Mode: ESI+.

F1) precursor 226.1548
226.1549  98 <C11H20N3O2+ (precursor)>
209.1284  100 <C11H17N2O2+ (loss of NH3)>
209.0922  9
175.1190  13
152.0566  13
125.0710  5 <C6H9N2O+>
86.0964  9 <C5H12N+>
84.0807  9 <C5H10N+>
70.0651  11 <C4H8N+>
56.0498  9 <C3H6N+>
Annotation: Composition C11H20N3O2+; not identified further. Eluted at 404 s.
Structure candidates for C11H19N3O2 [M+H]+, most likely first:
NCCCCC1NC(=O)C2CCCN2C1=O: 17%
none of these: 83%

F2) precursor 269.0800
269.0795  8 <C8H17N2O6S+ (precursor)>
223.0970  3
223.0745  100 <C7H15N2O4S+ (loss of CH2O2)>
178.0530  11 <C6H12NO3S+ (loss of C2H5NO3)>
124.0062  5 <C2H6NO3S+>
118.0863  14 <C5H12NO2+>
72.0807  13 <C4H10N+>
Annotation: C8H17N2O6S+; most likely C8H16N2O6S as [M+H]+. No structure assigned. Likely class: Carboxylic acids and derivatives. Eluted at 372 s.
Structure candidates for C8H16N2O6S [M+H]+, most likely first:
CC(C)C(NC(=O)C(N)CS(=O)(=O)O)C(=O)O (in silico): 19%
none of these: 81%

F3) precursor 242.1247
242.1246  84 <C9H16N5O3+ (precursor)>
236.8773  3
225.0976  6 <C9H13N4O3+ (loss of NH3)>
208.8847  3
197.1034  100 <C8H13N4O2+ (loss of CH3NO)>
185.0925  8 <C8H13N2O3+ (loss of CH3N3)>
169.9844  2
157.0358  3
129.1023  8 <C6H13N2O+>
86.0964  5 <C5H12N+>
Annotation: C9H16N5O3+; most likely C9H15N5O3 as [M+H]+. No structure assigned. Eluted at 392 s.
Structure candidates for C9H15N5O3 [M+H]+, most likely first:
[(4-butyl-2,5-dioxoimidazolidin-4-yl)methylideneamino]urea, CCCCC1(C=NNC(N)=O)NC(=O)NC1=O: 19%
none of these: 81%

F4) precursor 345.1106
345.1108  20 <C14H21N2O6S+ (precursor)>
328.0844  3
187.1077  5 <C8H15N2O3+>
182.0481  22 <C5H12NO4S+>
147.0441  3
136.0757  100 <C8H10NO+>
56.0498  3
Annotation: C14H21N2O6S+; most likely C14H20N2O6S as [M+H]+. No structure assigned. Likely class: Carboxylic acids and derivatives. Eluted at 382 s.
Structure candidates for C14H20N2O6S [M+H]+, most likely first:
CS(=O)(=O)CCC(NC(=O)C(N)Cc1ccc(O)cc1)C(=O)O (in silico): 20%
none of these: 80%

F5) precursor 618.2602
438.1974  19 <C18H32NO11+>
276.1440  100 <C12H22NO6+>
258.1335  22 <C12H20NO5+>
248.1488  5 <C11H22NO5+>
230.1391  10 <C11H20NO4+>
210.1124  8 <C11H16NO3+>
145.0497  7 <C6H9O4+>
132.1019  10 <C6H14NO2+>
86.0964  4 <C5H12N+>
85.0283  9 <C4H5O2+>
Annotation: C24H44NO17+; most likely C24H43NO17 as [M+H]+. No structure assigned. Eluted at 411 s.

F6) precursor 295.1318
295.1320  33 <C11H23N2O5S+ (precursor)>
182.0482  57 <C5H12NO4S+>
136.0427  3
86.0964  100 <C5H12N+>
Annotation: C11H23N2O5S+; most likely C11H22N2O5S as [M+H]+. No structure assigned. Eluted at 408 s.
Structure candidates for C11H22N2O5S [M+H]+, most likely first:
CC(C)CC(N)C(=O)NC(CCS(C)(=O)=O)C(=O)O (in silico): 15%
none of these: 85%

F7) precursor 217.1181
217.1187  8 <C9H17N2O4+ (precursor)>
199.1077  6 <C9H15N2O3+ (loss of H2O)>
175.1078  21 <C7H15N2O3+ (loss of C2H2O)>
171.1130  3 <C8H15N2O2+ (loss of CH2O2)>
171.0403  7
157.0972  15 <C7H13N2O2+ (loss of C2H4O2)>
129.1022  5 <C6H13N2O+ (loss of C3H4O3)>
115.0866  6 <C5H11N2O+>
112.0757  100 <C6H10NO+>
70.0652  27 <C4H8N+>
Annotation: Putatively 2,5-Bis(acetylamino)pentanoic acid (C9H16N2O4, [M+H]+): CC(=O)NCCCC(NC(C)=O)C(=O)O. Eluted at 408 s.

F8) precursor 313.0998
313.1002  100 <C11H18N2NaO7+ (precursor)>
295.0899  4 <C11H16N2NaO6+ (loss of H2O)>
269.0721  4
260.8339  3
251.0639  4 <C9H12N2NaO5+ (loss of C2H6O2)>
201.7685  3
184.0580  25 <C6H11NNaO4+>
170.0422  19 <C5H9NNaO4+>
152.0316  8 <C5H7NNaO3+>
102.8560  3
Annotation: C11H18N2NaO7+; most likely C11H18N2O7 as [M+Na]+. No structure assigned. Likely class: Carboxylic acids and derivatives. Eluted at 359 s.

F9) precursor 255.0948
255.0949  100 <C9H16N2NaO5+ (precursor)>
226.9768  15
208.9659  21
178.9559  20
164.9398  24
154.0472  26 <C5H9NNaO3+>
142.0476  51 <C4H9NNaO3+>
101.0599  14 <C5H9O2+>
71.0492  24 <C4H7O+>
57.0338  13 <C3H5O+>
Annotation: C9H16N2NaO5+; most likely C9H16N2O5 as [M+Na]+. No structure assigned. Likely class: Carboxylic acids and derivatives. This ion alone may not settle the call. Eluted at 371 s.

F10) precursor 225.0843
225.0845  100 <C8H14N2NaO4+ (precursor)>
207.0765  6
197.0925  3
179.0811  3
154.0474  35 <C5H9NNaO3+ (loss of C3H5NO)>
136.0757  9 <C8H10NO+ (loss of H4NNaO3)>
112.0369  16 <C3H7NNaO2+>
86.0963  2 <C5H12N+>
86.0601  3 <C4H8NO+>
84.0444  3 <C4H6NO+>
Annotation: C8H14N2NaO4+; most likely C8H14N2O4 as [M+Na]+. No structure assigned. Eluted at 402 s.
Structure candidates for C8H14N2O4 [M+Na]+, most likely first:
Hydroxyprolyl-Alanine, CC(NC(=O)C1CC(O)CN1)C(=O)O: 41%
2-[[(2S)-2-acetamidopropanoyl]amino]propanoic acid, CC(=O)NC(C)C(=O)NC(C)C(=O)O: 4%
none of these: 55%

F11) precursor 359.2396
359.2396  100 <C15H31N6O4+ (precursor)>
342.2126  12 <C15H28N5O4+ (loss of NH3)>
288.2029  6 <C12H26N5O3+ (loss of C3H5NO)>
270.1922  4 <C12H24N5O2+ (loss of C3H7NO2)>
225.1709  10 <C11H21N4O+>
183.1490  4 <C10H19N2O+>
173.0920  17 <C7H13N2O3+>
157.1084  7 <C6H13N4O+>
70.0651  14 <C4H8N+>
60.0559  4
Annotation: C15H31N6O4+; most likely C15H30N6O4 as [M+H]+. No structure assigned. Likely class: Polypeptides. Eluted at 410 s.
Structure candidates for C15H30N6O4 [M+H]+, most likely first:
Arg-Leu-Ala, CC(C)CC(NC(=O)C(N)CCCN=C(N)N)C(=O)NC(C)C(=O)O: 16%
Arg-Ile-Ala, CCC(C)C(NC(=O)C(N)CCCN=C(N)N)C(=O)NC(C)C(=O)O: 9%
none of these: 75%

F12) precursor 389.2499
389.2506  100 <C16H33N6O5+ (precursor)>
372.2263  2
345.2246  7 <C14H29N6O4+ (loss of C2H4O)>
310.1870  3 <C14H24N5O3+ (loss of C2H9NO2)>
271.1764  2 <C12H23N4O3+>
215.1390  7 <C10H19N2O3+>
187.1442  15 <C9H19N2O2+>
175.1190  25 <C6H15N4O2+>
158.0927  3 <C6H12N3O2+>
112.0869  2 <C5H10N3+>
Annotation: C16H33N6O5+; most likely C16H32N6O5 as [M+H]+. No structure assigned. Likely class: Polypeptides. Eluted at 362 s.

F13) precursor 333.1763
316.1497  15 <C13H22N3O6+ (loss of NH3)>
315.1660  14 <C13H23N4O5+ (loss of H2O)>
228.1340  48 <C10H18N3O3+>
220.0925  28 <C7H14N3O5+>
211.1077  20 <C10H15N2O3+>
203.0660  32 <C7H11N2O5+>
202.0823  19 <C7H12N3O4+>
200.1395  12 <C9H18N3O2+>
183.1128  18 <C9H15N2O2+>
86.0964  100 <C5H12N+>
Annotation: C13H25N4O6+; most likely C13H24N4O6 as [M+H]+. No structure assigned. Likely class: Polypeptides. Eluted at 399 s.

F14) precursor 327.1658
327.1657  15 <C14H23N4O5+ (precursor)>
293.1124  9
252.1335  5 <C12H18N3O3+ (loss of C2H5NO2)>
228.0976  7 <C9H14N3O4+ (loss of C5H9NO)>
213.1239  6 <C10H17N2O3+>
212.1026  6 <C9H14N3O3+>
173.0920  16 <C7H13N2O3+>
155.0815  89 <C7H11N2O2+>
127.0866  100 <C6H11N2O+>
70.0652  37 <C4H8N+>
Annotation: C14H23N4O5+; most likely C14H22N4O5 as [M+H]+. No structure assigned. Eluted at 406 s.
Structure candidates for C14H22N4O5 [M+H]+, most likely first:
NCC(=O)N1CCCC1C(=O)N1CCCC1C(=O)NCC(=O)O (in silico): 15%
none of these: 85%

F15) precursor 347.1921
329.1818  54 <C14H25N4O5+ (loss of H2O)>
312.1553  17 <C14H22N3O5+ (loss of H2O + NH3)>
228.1343  17 <C10H18N3O3+>
211.1077  13 <C10H15N2O3+>
210.1237  40 <C10H16N3O2+>
200.1394  49 <C9H18N3O2+>
183.1128  58 <C9H15N2O2+>
182.1290  55 <C9H16N3O+>
120.0656  100 <C4H10NO3+>
74.0601  15 <C3H8NO+>
Annotation: C14H27N4O6+; most likely C14H26N4O6 as [M+H]+. No structure assigned. Likely class: Carboxylic acids and derivatives. Eluted at 362 s.
Structure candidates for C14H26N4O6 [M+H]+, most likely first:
Gln-Val-Thr, CC(C)C(NC(=O)C(N)CCC(N)=O)C(=O)NC(C(=O)O)C(C)O: 44%
none of these: 56%

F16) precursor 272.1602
272.1596  50 <C12H22N3O4+ (precursor)>
201.1233  100 <C9H17N2O3+ (loss of C3H5NO)>
201.0869  19 <C8H13N2O4+ (loss of C4H9N)>
197.1284  9 <C10H17N2O2+ (loss of C2H5NO2)>
169.1341  15 <C9H17N2O+>
143.1178  9 <C7H15N2O+>
130.0498  12 <C5H8NO3+>
74.0602  3
72.0807  44 <C4H10N+>
70.0652  19 <C4H8N+>
Annotation: Ion formula probably C12H22N3O4+. Eluted at 374 s.

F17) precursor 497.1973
377.0147  3
276.1072  11 <C11H18NO7+ (*C1C(CO)OC(O)C(NC(C)=O)C1OC(C)C(=O)O)>
222.0976  6
204.0867  100 <C8H14NO5+ HexNAc oxonium>
186.0761  50 <C8H12NO4+>
168.0655  49 <C8H10NO3+>
144.0657  11 <C6H10NO3+>
138.0550  84 <C7H8NO2+>
126.0550  44 <C6H8NO2+>
84.0444  4 <C4H6NO+>
Annotation: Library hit: (NAG)(NAM)-None; C19H32N2O13; [M+H]+; CC(=O)NC1C(OC2C(CO)OC(O)C(NC(C)=O)C2OC(C)C(=O)O)OC(CO)C(O)C1O. Eluted at 404 s.

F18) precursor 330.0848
330.0856  7 <C13H17ClN3O5+ (precursor)>
313.0581  19 <C13H14ClN2O5+ (loss of NH3)>
296.0336  4
213.0865  5 <C9H13N2O4+>
197.1280  19 <C10H17N2O2+>
170.0366  100 <C8H9ClNO+>
133.0608  73 <C4H9N2O3+>
106.0498  12 <C3H8NO3+>
87.0553  6 <C3H7N2O+>
72.0809  4 <C4H10N+>
Annotation: C13H17ClN3O5+; most likely C13H16ClN3O5 as [M+H]+. No structure assigned. Eluted at 412 s.
Structure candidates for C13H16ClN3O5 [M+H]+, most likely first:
NC(=O)CC(NC(=O)C(N)Cc1ccc(O)c(Cl)c1)C(=O)O (in silico): 24%
none of these: 76%

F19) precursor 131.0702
131.0702  14 <C6H11O3+ (precursor)>
125.9610  10
113.0597  26 <C6H9O2+ (loss of H2O)>
107.9504  7
103.0391  6 <C4H7O3+ (loss of C2H4)>
89.9398  6
89.0597  12 <C4H9O2+ (loss of C2H2O)>
71.9293  6
71.0492  34 <C4H7O+ (loss of C2H4O2)>
69.0700  100 <C5H9+ (loss of CH2O3)>
Annotation: Level 2: Mevalolactone | C6H10O3 | [M+H]+ | CC1(O)CCOC(=O)C1. Eluted at 407 s.

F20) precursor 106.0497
91.0543  3
88.0393  17 <C3H6NO2+ (loss of H2O)>
86.8705  2
79.0541  5
64.9275  5
60.0447  100 <C2H6NO+ (loss of CH2O2)>
55.9346  2
Annotation: Composition C3H8NO3+; not identified further. Likely class: Carboxylic acids and derivatives. Possibly formed in the source. Eluted at 411 s.

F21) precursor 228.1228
228.1227  100 <C11H18NO4+ (precursor)>
210.1123  12 <C11H16NO3+ (loss of H2O)>
182.1175  65 <C10H16NO2+ (loss of CH2O2)>
164.1069  13 <C10H14NO+ (loss of CH2O2 + H2O)>
154.0498  15 <C7H8NO3+ (loss of C4H10O)>
136.0394  8
126.0549  6 <C6H8NO2+>
108.0443  11 <C6H6NO+>
99.0440  10 <C5H7O2+>
86.0964  17 <C5H12N+>
Annotation: Composition C11H18NO4+; not identified further. Likely class: Carboxylic acids and derivatives. Eluted at 409 s.

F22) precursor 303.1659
286.1378  10
285.1540  11
228.1342  24 <C10H18N3O3+ (loss of C2H5NO2)>
211.1073  14 <C10H15N2O3+ (loss of C2H8N2O2)>
190.0822  28 <C6H12N3O4+>
186.1235  49 <C8H16N3O2+>
183.1127  9 <C9H15N2O2+>
173.0559  16 <C6H9N2O4+>
86.0964  100 <C5H12N+>
72.0808  10 <C4H10N+>
Annotation: C12H23N4O5+; most likely C12H22N4O5 as [M+H]+. No structure assigned. Likely class: Polypeptides. Eluted at 384 s.

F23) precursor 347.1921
246.1446  4 <C10H20N3O4+>
215.1389  27 <C10H19N2O3+>
197.1282  3
187.1440  100 <C9H19N2O2+>
133.0608  28 <C4H9N2O3+>
106.0499  3
101.0709  6 <C4H9N2O+>
87.0552  3
86.0963  8 <C5H12N+>
74.0599  3
Annotation: C14H27N4O6+; most likely C14H26N4O6 as [M+H]+. No structure assigned. Likely class: Polypeptides. Eluted at 410 s.
Structure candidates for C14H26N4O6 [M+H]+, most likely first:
Thr-Leu-Asn, CC(C)CC(NC(=O)C(N)C(C)O)C(=O)NC(CC(N)=O)C(=O)O: 12%
Thr-Ile-Asn, CCC(C)C(NC(=O)C(N)C(C)O)C(=O)NC(CC(N)=O)C(=O)O: 3%
none of these: 85%

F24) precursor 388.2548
388.2554  47 <C17H34N5O5+ (precursor)>
371.2286  100 <C17H31N4O5+ (loss of NH3)>
370.2445  73 <C17H32N5O4+ (loss of H2O)>
210.1235  42 <C10H16N3O2+>
200.1394  26 <C9H18N3O2+>
183.1127  20 <C9H15N2O2+>
182.1286  37 <C9H16N3O+>
161.1284  45 <C7H17N2O2+>
144.1019  29 <C7H14NO2+>
129.1023  20 <C6H13N2O+>
Annotation: C17H34N5O5+; most likely C17H33N5O5 as [M+H]+. No structure assigned. Likely class: Polypeptides. Eluted at 410 s.
Structure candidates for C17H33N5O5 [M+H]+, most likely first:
COC(=O)C(CCCCN)NC(=O)C(NC(=O)C(N)CCC(N)=O)C(C)C (in silico): 13%
none of these: 87%

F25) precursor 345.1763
328.1951  4
230.1135  10 <C9H16N3O4+>
225.1703  5 <C11H21N4O+>
182.0479  11 <C11H6N2O+•>
175.1185  7 <C6H15N4O2+>
173.0921  100 <C7H13N2O3+>
136.0757  61 <C8H10NO+>
119.0817  4
74.0601  5 <C3H8NO+>
70.0652  17 <C4H8N+>
Annotation: Composition C14H25N4O6+; not identified further. Eluted at 396 s.

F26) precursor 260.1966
260.1967  60 <C12H26N3O3+ (precursor)>
243.1699  3
242.1861  9 <C12H24N3O2+ (loss of H2O)>
147.1128  100 <C6H15N2O2+>
130.0863  28 <C6H12NO2+>
129.1022  54 <C6H13N2O+>
101.1073  4
86.0964  45 <C5H12N+>
84.0807  17 <C5H10N+>
Annotation: Composition C12H26N3O3+; not identified further. Likely class: Carboxylic acids and derivatives. Eluted at 398 s.

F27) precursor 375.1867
361.8555  5
262.1035  8 <C9H16N3O6+>
244.0924  27 <C9H14N3O5+>
243.1338  71 <C11H19N2O4+>
227.0659  15 <C9H11N2O5+>
215.1390  100 <C10H19N2O3+>
133.0608  48 <C4H9N2O3+>
86.0963  61 <C5H12N+>
Annotation: C15H27N4O7+; most likely C15H26N4O7 as [M+H]+. No structure assigned. Eluted at 394 s.

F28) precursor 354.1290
354.1296  40 <C15H20N3O7+ (precursor)>
336.1180  19 <C15H18N3O6+ (loss of H2O)>
253.0816  100 <C11H13N2O5+>
235.0713  28 <C11H11N2O4+>
191.0818  28 <C10H11N2O2+>
162.0549  62 <C9H8NO2+>
156.0770  37 <C6H10N3O2+>
146.0600  30 <C9H8NO+>
120.0443  28 <C7H6NO+>
74.0600  72 <C3H8NO+>
Annotation: C15H20N3O7+; most likely C15H19N3O7 as [M+H]+. No structure assigned. Likely class: Carboxylic acids and derivatives. Eluted at 406 s.
Structure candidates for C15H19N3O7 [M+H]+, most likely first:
CC(O)C(N)C(=O)NC(C(=O)O)C(C(=O)O)C(=O)c1ccccc1N (in silico): 18%
none of these: 82%

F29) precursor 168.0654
168.0650  11 <C8H10NO3+ (precursor)>
150.0550  3 <C8H8NO2+ (loss of H2O)>
138.0550  100 <C7H8NO2+ (loss of CH2O)>
126.0549  33 <C6H8NO2+ (loss of C2H2O)>
122.0602  2
109.0284  2 <C6H5O2+ (loss of C2H5NO)>
98.0600  10 <C5H8NO+ (loss of C3H2O2)>
96.0443  34 <C5H6NO+ (loss of C3H4O2)>
81.0335  3 <C5H5O+ (loss of C3H5NO2)>
Annotation: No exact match. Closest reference: N-Acetyl-D-Mannosamine, CC(=O)NC(C=O)C(O)C(O)C(O)CO ([M+H-2H2O]+ 186.0761), shifted by -18.0106 (-H2O). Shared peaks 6, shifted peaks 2. Ion formula C8H10NO3+. The link is tentative. Eluted at 400 s.

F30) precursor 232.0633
232.0636  38 <C9H14NO4S+ (precursor)>
201.0215  24 <C8H9O4S+ (loss of CH5N)>
174.1276  4
158.1289  20
152.1070  73 <C9H14NO+ (*Oc1ccc(CCNC)cc1)>
121.0647  100 <C8H9O+>
116.0706  3
84.0808  5 <C5H10N+>
72.0809  3
70.0653  3
Annotation: [M+H]+ of C9H13NO4S: N-Methyltyramine sulfate, CNCCc1ccc(OS(=O)(=O)O)cc1. Likely class: Organic sulfuric acids and derivatives. Eluted at 406 s.
Structure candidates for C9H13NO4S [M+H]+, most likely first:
N-Methyltyramine sulfate, CNCCc1ccc(OS(=O)(=O)O)cc1: 92%
none of these: 8%

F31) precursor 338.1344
338.1380  36 <C15H20N3O6+ (precursor)>
320.1239  19 <C15H18N3O5+ (loss of H2O)>
276.1342  42 <C14H18N3O3+ (loss of CH2O3)>
237.0869  81 <C11H13N2O4+>
219.0764  39 <C11H11N2O3+>
175.1188  24
175.0863  64 <C10H11N2O+>
158.0600  80 <C10H8NO+>
146.0601  100 <C9H8NO+>
74.0601  61 <C3H8NO+>
Annotation: C15H20N3O6+; most likely C15H19N3O6 as [M+H]+. No structure assigned. Eluted at 402 s.
Structure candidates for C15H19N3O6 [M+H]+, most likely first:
CC(O)C(N)C(=O)NC(CC1(O)C(=O)Nc2ccccc21)C(=O)O (in silico): 15%
none of these: 85%

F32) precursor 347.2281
347.2286  87 <C15H31N4O5+ (precursor)>
197.1284  14 <C10H17N2O2+>
196.1444  13 <C10H18N3O+>
161.1284  100 <C7H17N2O2+>
159.1128  54 <C7H15N2O2+>
144.1019  48 <C7H14NO2+>
129.1022  19 <C6H13N2O+>
106.0498  15 <C3H8NO3+>
86.0964  13 <C5H12N+>
72.0807  16 <C4H10N+>
Annotation: C15H31N4O5+; most likely C15H30N4O5 as [M+H]+. No structure assigned. Eluted at 407 s.

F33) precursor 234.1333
234.1335  28 <C10H20NO5+ (precursor)>
198.1121  6
188.1280  100 <C9H18NO3+ (loss of CH2O2)>
174.1128  18 <C8H16NO3+ (loss of C2H4O2)>
132.1022  28 <C6H14NO2+>
128.1071  21 <C7H14NO+>
118.0501  5 <C4H8NO3+>
103.0388  5 <C4H7O3+>
87.0998  8
86.0963  21 <C5H12N+>
Annotation: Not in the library, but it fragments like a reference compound (CC(C)CC(NC(CCS)C(=O)O)C(=O)O) offset by -15.9772 = +O -S. 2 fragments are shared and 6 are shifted. That gives C10H19NO5 ([M+H]+). The scaffold is a hypothesis. Eluted at 382 s.

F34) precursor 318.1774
318.1769  100 <C12H24N5O5+ (precursor)>
300.1663  16 <C12H22N5O4+ (loss of H2O)>
283.1398  4 <C12H19N4O4+ (loss of H2O + NH3)>
270.1557  7 <C11H20N5O3+ (loss of CH4O2)>
224.1029  6 <C10H14N3O3+ (loss of C2H10N2O2)>
172.1080  51 <C7H14N3O2+>
130.0863  7 <C6H12NO2+>
130.0500  3 <C5H8NO3+>
72.0807  3 <C4H10N+>
70.0651  3 <C4H8N+>
Annotation: C12H24N5O5+; most likely C12H23N5O5 as [M+H]+. No structure assigned. Eluted at 399 s.

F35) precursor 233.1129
233.1126  2 <C9H17N2O5+ (precursor)>
215.1384  4
215.1028  2
187.1076  10 <C8H15N2O3+ (loss of CH2O2)>
174.0916  8
130.0502  2
120.0656  12 <C4H10NO3+>
118.0862  4
86.0964  100 <C5H12N+>
72.0809  4 <C4H10N+>
Annotation: C9H17N2O5+; most likely C9H16N2O5 as [M+H]+. No structure assigned. Eluted at 370 s.
Structure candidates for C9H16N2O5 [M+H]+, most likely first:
gamma-Glutamyl-2-aminobutyric acid, CCC(NC(=O)CCC(N)C(=O)O)C(=O)O: 13%
Aspartyl-Valine, CC(C)C(NC(=O)C(N)CC(=O)O)C(=O)O: 6%
2-[[(2S)-2-acetamidopropanoyl]amino]-3-hydroxybutanoic acid, CC(=O)NC(C)C(=O)NC(C(=O)O)C(C)O (in silico): 4%
none of these: 77%

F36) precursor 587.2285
294.1183  10 <C11H20NO8+>
276.1414  5
276.1076  100 <C11H18NO7+>
186.0761  58 <C8H12NO4+>
168.0656  42 <C8H10NO3+>
144.0657  10 <C6H10NO3+>
138.0550  55 <C7H8NO2+>
126.0549  20 <C6H8NO2+>
86.0963  3
Annotation: Composition C22H39N2O16+; not identified further. Likely class: Organooxygen compounds. Eluted at 400 s.

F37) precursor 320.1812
284.1602  12 <C13H22N3O4+ (loss of 2 H2O)>
221.1129  18 <C8H17N2O5+ (loss of C5H9NO)>
215.1388  23 <C10H19N2O3+>
201.1232  31 <C9H17N2O3+>
187.1440  100 <C9H19N2O2+>
185.0919  13 <C8H13N2O3+>
173.1284  33 <C8H17N2O2+>
86.0963  18 <C5H12N+>
74.0600  12 <C3H8NO+>
72.0807  26 <C4H10N+>
Annotation: C13H26N3O6+; most likely C13H25N3O6 as [M+H]+. No structure assigned. Eluted at 410 s.
Structure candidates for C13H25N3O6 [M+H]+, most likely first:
Thr-Leu-Ser, CC(C)CC(NC(=O)C(N)C(C)O)C(=O)NC(CO)C(=O)O: 6%
Ser-Leu-Thr, CC(C)CC(NC(=O)C(N)CO)C(=O)NC(C(=O)O)C(C)O: 4%
none of these: 90%

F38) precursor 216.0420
216.0421  12 <C9H11ClNO3+ (precursor)>
199.0156  16 <C9H8ClO3+ (loss of NH3)>
170.0367  100 <C8H9ClNO+ (loss of CH2O2)>
157.0051  14 <C7H6ClO2+ (loss of C2H5NO)>
134.0600  8 <C8H8NO+ (loss of CH3ClO2)>
88.0392  2
71.0685  8
70.0652  14 <C4H8N+>
Annotation: C9H11ClNO3+; most likely C9H10ClNO3 as [M+H]+. No structure assigned. Likely class: Carboxylic acids and derivatives. Eluted at 359 s.
Structure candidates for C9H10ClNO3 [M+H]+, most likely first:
3-Chlorotyrosine, NC(Cc1ccc(O)c(Cl)c1)C(=O)O: 30%
2-amino-3-(2-chloro-4-hydroxyphenyl)propanoic acid, NC(Cc1ccc(O)cc1Cl)C(=O)O: 5%
none of these: 65%

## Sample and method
Organism or sample type: Homo sapiens
Preparation in this study: UHPLC-MS/MS on Vanquish with Q-Exactive Orbitrap, positive polarity, data-dependent MS2 with different intensity/exclusion settings (IE0, IE1, IE2); pooled reference materials.
Method: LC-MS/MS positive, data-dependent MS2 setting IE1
Material: vaginal fluid
Data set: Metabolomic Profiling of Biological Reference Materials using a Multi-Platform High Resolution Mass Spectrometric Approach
